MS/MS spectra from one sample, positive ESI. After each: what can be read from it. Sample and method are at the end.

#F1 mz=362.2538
strong (>30%): 183.102 [C10H15O3+] 165.091 [C10H13O2+]
medium (5-30%): 147.080 [C10H11O+] 137.096 [C9H13O+] 123.080 [C8H11O+] 95.086 [C7H11+] 93.070 [C7H9+]
weak (<5%): 193.122 163.133 153.091 141.091 119.086 109.101 109.065 107.086 105.070 99.044 97.065 95.049 [C6H7O+] 85.065 85.029 81.070
Annotation: C18H36NO6+; most likely C18H32O6 as [M+NH4]+. No structure assigned. Confidence 0.99. RT 9.1 min.

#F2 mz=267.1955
strong (>30%): 249.185 [C16H25O2+ (loss of H2O)]
medium (5-30%): 231.174 [C16H23O+ (loss of 2 H2O)] 221.190 [C15H25O+ (loss of CH2O2)] 213.164 [C16H21+ (loss of 3 H2O)] 207.174 [C14H23O+ (loss of C2H4O2)] 203.179 [C15H23+ (loss of CH2O2 + H2O)] 189.164 [C14H21+ (loss of C2H6O3)] 177.164 [C13H21+ (loss of C3H6O3)] 163.148 [C12H19+] 161.132 [C12H17+] 147.117 [C11H15+] 133.101 [C10H13+] 121.101 107.086 [C8H11+] 95.086 [C7H11+]
weak (<5%): 173.133 [C13H17+ (loss of C3H10O3)] 165.127 149.133 [C11H17+] 135.117 [C10H15+] 119.086 [C9H11+] 109.101 [C8H13+] 81.070 [C6H9+]
Annotation: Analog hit: 12,15-dihydroxy-7-methyl-8-oxabicyclo[11.3.0]hexadeca-2,10-dien-9-one | CC1CCCC=CC2CC(O)CC2C(O)C=CC(=O)O1 | [M+H-H2O]+ | delta +4.0313 | +H4. 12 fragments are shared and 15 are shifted. That gives C16H27O3+. Reads as four more hydrogens. The scaffold is a hypothesis. RT 9.1 min.

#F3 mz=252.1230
strong (>30%): 252.123 [C13H18NO4+ (precursor)] 224.092 [C11H14NO4+ (loss of C2H4)] 196.060 [C9H10NO4+ (loss of C4H8)]
weak (<5%): 206.081 202.167 178.050 150.055
Annotation: The ion is C13H18NO4+. Likely class: Pyridines and derivatives. Confidence 1.00. RT 9.1 min.

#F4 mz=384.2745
strong (>30%): 158.118 [C8H16NO2+] 140.107 [C8H14NO+]
medium (5-30%): 348.254 [C21H34NO3+ (loss of 2 H2O)] 97.101 [C7H13+] 95.086 [C7H11+]
weak (<5%): 366.264 214.180 196.169 [C12H22NO+] 163.148 154.123 149.060 125.096 123.080 122.097 119.085 109.101 107.086 105.070 97.065 93.070 85.065 81.070
Annotation: C21H38NO5+; most likely C21H37NO5 as [M+H]+. No structure assigned. Confidence 0.98. RT 9.1 min.
Structure candidates for C21H37NO5 [M+H]+, most likely first: O=C(O)CCCCCCCCCCCC(=O)NCC1CCC(C(=O)O)CC1 (in silico) (12%); other (88%)

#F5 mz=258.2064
strong (>30%): 226.180 [C13H24NO2+ (loss of CH4O)]
medium (5-30%): 208.169 [C13H22NO+ (loss of CH6O2)] 198.185 [C12H24NO+ (loss of C2H4O2)] 181.159 [C12H21O+ (loss of C2H7NO2)] 180.175 [C12H22N+ (loss of C2H6O3)] 173.132 [C13H17+ (loss of CH11NO3)] 163.148 [C12H19+ (loss of C2H9NO3)] 121.101 107.085 [C8H11+] 97.101 [C7H13+] 95.085 [C7H11+] 83.086 [C6H11+] 81.070 [C6H9+]
weak (<5%): 240.232 191.143 135.117 131.085 124.112 111.080 109.101 97.065 93.070 [C7H9+]
Annotation: The ion is C14H28NO3+. Likely class: Fatty Acyls. Confidence 1.00. RT 9.2 min.

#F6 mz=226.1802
strong (>30%): 226.180 [C13H24NO2+ (precursor)] 180.175 [C12H22N+ (loss of CH2O2)] 163.148 [C12H19+ (loss of CH5NO2)]
medium (5-30%): 208.170 [C13H22NO+ (loss of H2O)] 198.185 181.159 [C12H21O+ (loss of CH3NO)] 173.133 [C13H17+ (loss of 2 H2O + NH3)] 138.128 [C9H16N+ (loss of C4H8O2)] 124.112 [C8H14N+] 121.101 114.091 [C6H12NO+] 111.080 [C7H11O+] 107.086 [C8H11+] 100.076 [C5H10NO+] 97.101 [C7H13+] 97.065 [C6H9O+] 95.086 [C7H11+] 93.070 [C7H9+] 91.054 [C7H7+] 83.086 [C6H11+] 81.070 [C6H9+] 79.054 [C6H7+]
Annotation: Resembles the [M+H-H2O]+ spectrum of Brassylic acid (O=C(O)CCCCCCCCCCCC(=O)O, m/z 227.1642); the precursor differs by +HN -O. 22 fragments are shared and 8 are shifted. Ion formula C13H24NO2+. Reads as O replaced by NH (such as acid to amide). The scaffold is a hypothesis. Possibly an in-source product of F5. RT 9.2 min.

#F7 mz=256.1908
strong (>30%): 135.102 [C6H15O3+] 105.070 [C8H9+]
medium (5-30%): 89.060
weak (<5%): 239.166 238.217 221.154 117.091 [C6H13O2+] 88.076 79.054
Annotation: The ion is C14H26NO3+. Likely class: Benzene and substituted derivatives. Confidence 1.00. RT 9.2 min.

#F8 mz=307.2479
strong (>30%): 173.154 [C10H21O2+] 117.091 [C6H13O2+] 115.112 [C7H15O+] 95.086 [C7H11+]
medium (5-30%): 307.250 [C16H35O5+ (precursor)] 289.182 289.124 271.171 179.107 151.112 [C10H15O+] 145.101 [C11H13+] 133.101 [C10H13+] 131.086 [C10H11+] 123.080 [C8H11O+] 121.101 109.101 [C8H13+] 109.065 [C7H9O+] 107.086 [C8H11+] 105.070 [C8H9+] 97.101 [C7H13+] 93.070 [C7H9+] 81.070 [C6H9+]
Annotation: C16H35O5+; most likely C16H34O5 as [M+H]+. No structure assigned. Confidence 0.91. RT 9.2 min.
Structure candidates for C16H34O5 [M+H]+, most likely first: CCCCOCC(C)OCC(C)OCC(C)OCC(C)O (23%); 2-[2-[2-(2-butoxypropoxy)propoxy]propoxy]propan-1-ol, CCCCOC(C)COC(C)COC(C)COC(C)CO (7%); other (70%)

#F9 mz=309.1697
strong (>30%): 309.170 [C17H25O5+ (precursor)] 291.160 [C17H23O4+ (loss of H2O)]
medium (5-30%): 291.195 273.186 249.112 [C14H17O4+ (loss of C3H8O)] 245.154 [C16H21O2+ (loss of CH2O2 + H2O)] 231.138 [C15H19O2+ (loss of C2H6O3)] 207.102 [C12H15O3+] 175.076 [C11H11O2+] 147.081 [C10H11O+] 133.101 [C10H13+] 121.101 119.086 [C9H11+] 107.086 [C8H11+] 95.086 [C7H11+] 81.071
weak (<5%): 191.107 [C12H15O2+] 165.091 [C10H13O2+] 161.096 [C11H13O+] 153.091 [C9H13O2+] 109.065 [C7H9O+] 105.070 [C8H9+]
Annotation: The ion is C17H25O5+. Confidence 0.99. RT 9.3 min.

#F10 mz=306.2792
strong (>30%): 306.279 [C20H36NO+ (precursor)] 177.127 [C12H17O+] 130.159 [C8H20N+]
weak (<5%): 289.184 171.102 161.096 149.133 137.096 135.080 128.143 119.086 95.086
Annotation: C20H36NO+; most likely C20H35NO as [M+H]+. No structure assigned. Likely class: Benzene and substituted derivatives. Confidence 0.78. RT 9.3 min.
Structure candidates for C20H35NO [M+H]+, most likely first: 2-tert-butyl-6-[(dibutylamino)methyl]-4-methylphenol, CCCCN(CCCC)Cc1cc(C)cc(C(C)(C)C)c1O (34%); 2-tert-butyl-4-[(dibutylamino)methyl]-6-methylphenol, CCCCN(CCCC)Cc1cc(C)c(O)c(C(C)(C)C)c1 (4%); other (62%)

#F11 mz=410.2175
strong (>30%): 183.102 [C10H15O3+] 165.091 [C10H13O2+]
medium (5-30%): 149.060 [C9H9O2+] 147.080 [C10H11O+] 137.096 [C9H13O+] 123.080 [C8H11O+] 95.086 [C7H11+] 95.049 [C6H7O+] 93.070 [C7H9+]
weak (<5%): 211.097 [C11H15O4+] 153.091 119.086 [C9H11+] 119.049 109.101 109.065 107.086 105.070 105.034 101.060 99.044 97.065 81.070
Annotation: The ion is C21H32NO7+. Confidence 0.98. RT 9.3 min.

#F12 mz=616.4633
strong (>30%): 175.133 [C9H19O3+] 117.091 [C6H13O2+]
medium (5-30%): 291.217 [C15H31O5+] 233.175 [C12H25O4+] 115.075 [C6H11O2+] 101.096 [C6H13O+] 99.080 [C6H11O+]
weak (<5%): 599.438 447.347 367.269 349.259 309.228 251.186 173.118 159.138 157.123 135.102 97.065 [C6H9O+] 87.044 81.070
Annotation: [M+NH4]+ of C30H62O11: PPG (10), CC(O)COC(C)COC(C)COC(C)COC(C)COC(C)COC(C)COC(C)COC(C)COC(C)CO, or an isomer much like it. Likely class: Organooxygen compounds. Confidence 0.95. RT 9.3 min.
Structure candidates for C30H62O11 [M+NH4]+, most likely first: PPG (10), CC(O)COC(C)COC(C)COC(C)COC(C)COC(C)COC(C)COC(C)COC(C)COC(C)CO (48%); CC(O)COC(C)COC(C)COC(C)COC(C)COCC(C)OCC(C)OCC(C)OCC(C)OCC(C)O (10%); other (42%)

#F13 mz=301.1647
strong (>30%): 113.060 [C6H9O2+]
medium (5-30%): 283.170 153.127 [C10H17O+] 135.117 [C10H15+] 107.086 [C8H11+] 95.086 [C7H11+] 85.065 [C5H9O+] 81.070 [C6H9+]
weak (<5%): 171.138 167.107 150.100 149.096 [C10H13O+] 145.101 125.096 121.101 119.086 111.080 109.101 [C8H13+] 105.070 97.065 95.049 93.070
Annotation: The ion is C15H25O6+. Another ion of the same compound would help confirm this. Confidence 0.95. RT 9.3 min.

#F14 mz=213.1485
strong (>30%): 213.148 [C12H21O3+ (precursor)] 99.044 [C5H7O2+]
medium (5-30%): 181.122 [C11H17O2+ (loss of CH4O)] 151.112 [C10H15O+ (loss of C2H6O2)] 137.096 [C9H13O+ (loss of C3H8O2)] 125.060 [C7H9O2+ (loss of C5H12O)] 121.101 119.086 [C9H11+ (loss of C3H10O3)] 109.101 [C8H13+] 107.086 [C8H11+] 103.039 [C4H7O3+] 95.086 [C7H11+] 93.070 [C7H9+] 91.054 [C7H7+] 81.070 [C6H9+] 79.054 [C6H7+]
weak (<5%): 177.164 171.117 135.117 [C10H15+ (loss of C2H6O3)] 123.117 113.060 88.076
Annotation: The ion is C12H21O3+. Confidence 1.00. RT 9.4 min.

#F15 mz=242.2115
strong (>30%): 242.212 [C14H28NO2+ (precursor)]
medium (5-30%): 225.185 [C14H25O2+ (loss of NH3)] 214.217 [C13H28NO+ (loss of CO)] 210.185 [C13H24NO+ (loss of CH4O)] 175.148 [C13H19+ (loss of CH9NO2)] 147.117 [C11H15+ (loss of C3H13NO2)] 133.101 [C10H13+] 119.086 [C9H11+] 109.101 [C8H13+] 107.086 [C8H11+] 97.101 [C7H13+] 95.086 [C7H11+] 93.070 [C7H9+] 85.101 [C6H13+] 83.086 [C6H11+] 81.070 [C6H9+]
weak (<5%): 193.159 [C13H21O+ (loss of CH7NO)] 149.133 [C11H17+ (loss of C3H11NO2)] 111.080 [C7H11O+] 105.070 [C8H9+] 91.054 [C7H7+] 79.055 [C6H7+]
Annotation: The ion is C14H28NO2+. Confidence 1.00. RT 9.4 min.

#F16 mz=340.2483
strong (>30%): 305.211 [C19H29O3+ (loss of H2O + NH3)] 287.200 [C19H27O2+ (loss of 2 H2O + NH3)] 95.085 [C7H11+]
medium (5-30%): 229.159 [C16H21O+] 209.117 [C12H17O3+] 181.122 [C11H17O2+] 161.096 [C11H13O+] 135.117 [C10H15+] 135.080 [C9H11O+] 121.101 113.096 [C7H13O+] 109.101 [C8H13+] 107.085 [C8H11+] 93.070 [C7H9+]
weak (<5%): 269.190 [C19H25O+ (loss of H9NO3)] 193.122 [C12H17O2+] 175.112 163.112 137.096 [C9H13O+] 133.101 [C10H13+] 121.065 119.085 [C9H11+]
Annotation: The ion is C19H34NO4+. Confidence 1.00. RT 9.5 min.

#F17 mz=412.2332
strong (>30%): 199.112 [C14H15O+] 153.091 [C9H13O2+] 149.060 [C9H9O2+] 135.080 [C9H11O+] 109.065 [C7H9O+] 107.086 [C8H11+] 103.075 [C5H11O2+] 99.044 [C5H7O2+] 95.049 [C6H7O+] 93.070 [C7H9+] 85.065 [C5H9O+]
medium (5-30%): 218.131 [C14H18O2+•] 211.096 [C11H15O4+] 175.112 [C12H15O+] 167.107 [C10H15O2+] 163.075 [C10H11O2+] 139.076 [C8H11O2+] 125.060 [C7H9O2+] 123.080 [C8H11O+] 97.065 [C6H9O+] 95.086 [C7H11+] 81.070 [C6H9+]
Annotation: C21H34NO7+; most likely C21H30O7 as [M+NH4]+. No structure assigned. Confidence 0.89. RT 9.6 min.
Structure candidates for C21H33NO7 [M+H]+, most likely first: COC1COC(=O)CC=CC(C)C(OC)COC(=O)C(C)NC(=O)CC=CC1C (14%); other (86%)

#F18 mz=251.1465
strong (>30%): 251.146 [C15H23OS+ (precursor)] 191.089 [C12H15S+ (loss of C3H8O)] 163.058 [C10H11S+ (loss of C5H12O)] 149.042 [C9H9S+]
medium (5-30%): 233.135 [C15H21S+ (loss of H2O)] 205.105 [C13H17S+ (loss of C2H6O)] 204.097 200.156 [C15H20+•] 179.089 [C11H15S+ (loss of C4H8O)] 177.073 [C11H13S+ (loss of C4H10O)] 164.065 158.109 [C12H14+•] 137.042 [C8H9S+] 98.984
weak (<5%): 233.154 189.073 [C12H13S+ (loss of C3H10O)] 157.101 [C12H13+ (loss of C3H10OS)] 145.101 133.101 107.086 105.034 [C7H5O+] 95.086
Annotation: The ion is C15H23OS+. Confidence 0.91. RT 9.6 min.

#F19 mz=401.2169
strong (>30%): 201.112 [C10H17O4+] 183.102 [C10H15O3+] 147.065 [C6H11O4+] 129.055 [C6H9O3+] 111.044 [C6H7O2+] 101.060 [C5H9O2+]
medium (5-30%): 401.218 [C20H33O8+ (precursor)] 255.159 [C14H23O4+] 83.049 [C5H7O+]
weak (<5%): 329.160 311.149 165.091 153.091 119.085 107.085
Annotation: The ion is C20H33O8+. Likely class: Carboxylic acids and derivatives. Confidence 1.00. RT 9.6 min.

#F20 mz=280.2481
strong (>30%): 151.097 [C6H15O4+] 89.060
medium (5-30%): 263.222 [C14H31O4+ (loss of NH3)] 133.086
weak (<5%): 263.164 262.189 238.131 222.092 203.143 107.070 [C4H11O3+]
Annotation: C14H34NO4+; most likely C14H30O4 as [M+NH4]+. No structure assigned. Likely class: Organooxygen compounds. Confidence 0.99. RT 9.6 min.
Structure candidates for C14H30O4 [M+NH4]+, most likely first: 2-[2-(2-octoxyethoxy)ethoxy]ethanol, CCCCCCCCOCCOCCOCCO (43%); other (57%)

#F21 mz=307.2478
strong (>30%): 195.123 [C8H19O5+] 133.086 [C6H13O3+] 89.060 [C4H9O2+]
medium (5-30%): 289.181 243.102 215.107 177.113 [C8H17O4+] 151.097 [C6H15O4+] 107.070 [C4H11O3+] 105.034 95.086 [C7H11+]
weak (<5%): 289.218 151.112 [C10H15O+] 123.081 121.101 119.086 109.101 109.065 107.086 [C8H11+] 105.070 [C8H9+] 93.070 [C7H9+] 81.070
Annotation: C16H35O5+; most likely C16H34O5 as [M+H]+. No structure assigned. Likely class: Organooxygen compounds. Confidence 0.98. RT 9.6 min.
Structure candidates for C16H34O5 [M+H]+, most likely first: CCCCCCCCOCCOCCOCCOCCO (28%); other (72%)

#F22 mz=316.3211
strong (>30%): 316.322 [C19H42NO2+ (precursor)]
medium (5-30%): 106.086 88.076
weak (<5%): 299.167 298.309 298.183 281.211 281.157 267.159 255.232 207.139 139.075 137.096 123.117 123.080 121.101 111.081 109.101 [C8H13+] 95.086 [C7H11+] 93.070 [C7H9+] 85.101 [C6H13+] 81.070 [C6H9+]
Annotation: The ion is C19H42NO2+. Confidence 1.00. RT 9.7 min.

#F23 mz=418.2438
strong (>30%): 401.217 [C20H33O8+ (loss of NH3)] 201.112 [C10H17O4+] 129.055 [C6H9O3+] 111.044 [C6H7O2+]
medium (5-30%): 329.160 [C16H25O7+ (loss of C4H11NO)] 325.030 255.159 [C14H23O4+] 183.102 [C10H15O3+] 147.065 [C6H11O4+] 101.060 [C5H9O2+] 86.036
weak (<5%): 398.112 383.206 311.149 170.130 153.091 127.075 [C7H11O2+] 113.060 [C6H9O2+] 107.086 103.075 99.044 83.049 [C5H7O+]
Annotation: The ion is C20H36NO8+. Confidence 1.00. RT 9.7 min.

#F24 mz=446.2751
strong (>30%): 295.019 167.107 [C10H15O2+] 149.096 [C10H13O+] 131.086 [C10H11+] 107.086 [C8H11+]
medium (5-30%): 277.009 150.104 135.102 [C6H15O3+] 132.094 123.080 [C8H11O+] 121.101 109.065 [C7H9O+] 105.070 [C8H9+] 105.034 [C7H5O+] 99.044 [C5H7O2+] 95.086 [C7H11+] 95.049 [C6H7O+] 93.070 [C7H9+] 91.054 [C7H7+] 85.065 [C5H9O+] 81.070 [C6H9+] 79.054 [C6H7+]
Annotation: C22H40NO8+; most likely C22H36O8 as [M+NH4]+. No structure assigned. Confidence 0.94. RT 9.7 min.

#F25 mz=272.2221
strong (>30%): 240.196 [C14H26NO2+ (loss of CH4O)]
medium (5-30%): 255.195 [C15H27O3+ (loss of NH3)] 254.285 254.248 237.185 [C15H25O2+ (loss of H2O + NH3)] 222.185 [C14H24NO+ (loss of CH6O2)] 219.175 [C15H23O+ (loss of 2 H2O + NH3)] 195.174 [C13H23O+ (loss of C2H7NO2)] 194.190 [C13H24N+ (loss of C2H6O3)] 187.148 [C14H19+ (loss of CH11NO3)] 177.164 [C13H21+ (loss of C2H9NO3)] 156.175 [C10H22N+] 135.117 [C10H15+] 121.101 109.101 [C8H13+] 107.085 [C8H11+] 97.101 [C7H13+] 95.086 [C7H11+] 93.070 [C7H9+] 85.101 [C6H13+] 83.086 [C6H11+] 81.070 [C6H9+]
Annotation: The ion is C15H30NO3+. Confidence 1.00. RT 9.7 min.

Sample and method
Source given for the study: environmental samples
Instrument: Q Exactive
Study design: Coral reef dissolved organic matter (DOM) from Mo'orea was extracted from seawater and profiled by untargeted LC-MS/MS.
Material: seawater DOM (PPL extract)
Setting: coral reef, Mo'orea
Method: Q Exactive LC-MS/MS, PPL extract
Data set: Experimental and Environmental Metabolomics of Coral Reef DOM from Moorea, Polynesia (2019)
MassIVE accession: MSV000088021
